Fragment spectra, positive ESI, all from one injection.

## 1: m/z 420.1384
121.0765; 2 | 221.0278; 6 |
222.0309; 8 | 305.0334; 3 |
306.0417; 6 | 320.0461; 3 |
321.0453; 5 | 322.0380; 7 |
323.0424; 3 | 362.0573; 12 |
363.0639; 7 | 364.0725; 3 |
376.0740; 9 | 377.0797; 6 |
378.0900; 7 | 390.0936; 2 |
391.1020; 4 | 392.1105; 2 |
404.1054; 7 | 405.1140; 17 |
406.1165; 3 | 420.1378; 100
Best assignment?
Precursor ion composition C23H19FN3O4+; no structure assigned. RT = 4.3 min.
Peak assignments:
  362.0573 = C19H9FN3O4+
  363.0639 = C19H10FN3O4+•
  364.0725 = C19H11FN3O4+
  376.0740 = C20H11FN3O4+
  377.0797 = C20H12FN3O4+•
  378.0900 = C20H13FN3O4+
  404.1054 = C22H15FN3O4+
  405.1140 = C22H16FN3O4+•
  420.1378 = C23H19FN3O4+ precursor

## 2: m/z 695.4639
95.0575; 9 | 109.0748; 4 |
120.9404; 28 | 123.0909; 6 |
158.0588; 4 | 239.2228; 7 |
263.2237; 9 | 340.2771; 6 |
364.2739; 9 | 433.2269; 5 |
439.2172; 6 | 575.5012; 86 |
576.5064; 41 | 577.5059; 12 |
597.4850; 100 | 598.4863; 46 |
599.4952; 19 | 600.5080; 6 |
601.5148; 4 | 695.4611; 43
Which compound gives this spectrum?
[M+Na]+ of PA 34:2, C37H69O8P. RT = 7.6 min.
Peak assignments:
  575.5012 = C35H68NaO4+
  597.4850 = C37H66NaO4+
  695.4611 = C37H69NaO8P+ precursor

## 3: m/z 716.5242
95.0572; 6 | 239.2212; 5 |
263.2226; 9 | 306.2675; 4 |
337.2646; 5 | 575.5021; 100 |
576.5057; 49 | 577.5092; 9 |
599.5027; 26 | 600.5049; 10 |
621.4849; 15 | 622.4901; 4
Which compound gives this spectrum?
Lipid: PE 34:2 (C39H74NO8P, [M+H]+). RT = 6.7 min.
Peak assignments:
  263.2226 = C14H31O4+
  575.5021 = C37H67O4+
  621.4849 = C34H70O7P+

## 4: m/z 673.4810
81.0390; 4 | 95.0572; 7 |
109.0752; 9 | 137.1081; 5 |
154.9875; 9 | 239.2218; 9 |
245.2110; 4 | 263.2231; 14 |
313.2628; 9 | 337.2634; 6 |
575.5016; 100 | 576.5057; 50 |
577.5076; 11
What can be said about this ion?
C37H70O8P+; most likely C37H69O8P as [M+H]+. No structure assigned. Likely class: Glycerophospholipids. RT = 7.1 min.
Peak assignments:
  245.2110 = C14H29O3+
  263.2231 = C14H31O4+
  575.5016 = C37H67O4+

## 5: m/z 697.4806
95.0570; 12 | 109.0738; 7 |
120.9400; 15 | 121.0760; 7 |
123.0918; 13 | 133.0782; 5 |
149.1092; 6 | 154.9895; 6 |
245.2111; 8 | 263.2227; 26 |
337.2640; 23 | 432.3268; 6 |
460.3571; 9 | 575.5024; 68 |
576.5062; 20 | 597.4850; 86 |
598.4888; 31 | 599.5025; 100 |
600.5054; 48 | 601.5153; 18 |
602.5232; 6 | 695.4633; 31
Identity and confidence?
C39H70O8P+; most likely C39H69O8P as [M+H]+. No structure assigned. Likely class: Glycerophospholipids. RT = 7.0 min.
Peak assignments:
  154.9895 = C6H4O3P+
  245.2111 = C14H29O3+
  263.2227 = C14H31O4+
  575.5024 = C37H67O4+
  597.4850 = C39H65O4+
  599.5025 = C39H67O4+

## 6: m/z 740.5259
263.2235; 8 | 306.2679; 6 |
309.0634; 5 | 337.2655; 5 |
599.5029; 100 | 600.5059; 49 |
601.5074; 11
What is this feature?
PE 36:4, C41H74NO8P, [M+H]+; phosphatidylethanolamine by its class-specific fragments. Sum composition; the individual chains are not resolved. RT = 5.9 min.
Peak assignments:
  599.5029 = C39H67O4+

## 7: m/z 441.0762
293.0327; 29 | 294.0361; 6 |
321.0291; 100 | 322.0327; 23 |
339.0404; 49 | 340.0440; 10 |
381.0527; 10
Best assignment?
Best formula C14H13FN8O6S as [M+H]+; not identified further. RT = 3.3 min.
Peak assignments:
  381.0527 = C12H10FN8O4S+

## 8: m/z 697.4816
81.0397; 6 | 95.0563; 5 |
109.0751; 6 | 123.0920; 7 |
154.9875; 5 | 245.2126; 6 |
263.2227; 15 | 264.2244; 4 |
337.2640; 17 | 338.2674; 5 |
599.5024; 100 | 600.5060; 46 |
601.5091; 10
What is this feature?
C39H70O8P+; most likely C39H69O8P as [M+H]+. No structure assigned. Likely class: Glycerophospholipids. RT = 6.5 min.
Peak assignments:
  263.2227 = C14H31O4+
  599.5024 = C39H67O4+

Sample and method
Species: Boletopsis grisea group
MS platform: impact HD
Material: mushroom fruiting body tissue
Extract: methanol
Setting: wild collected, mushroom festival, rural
Study: Mount Pisgah Mushrooms 2019 Samples
Accession: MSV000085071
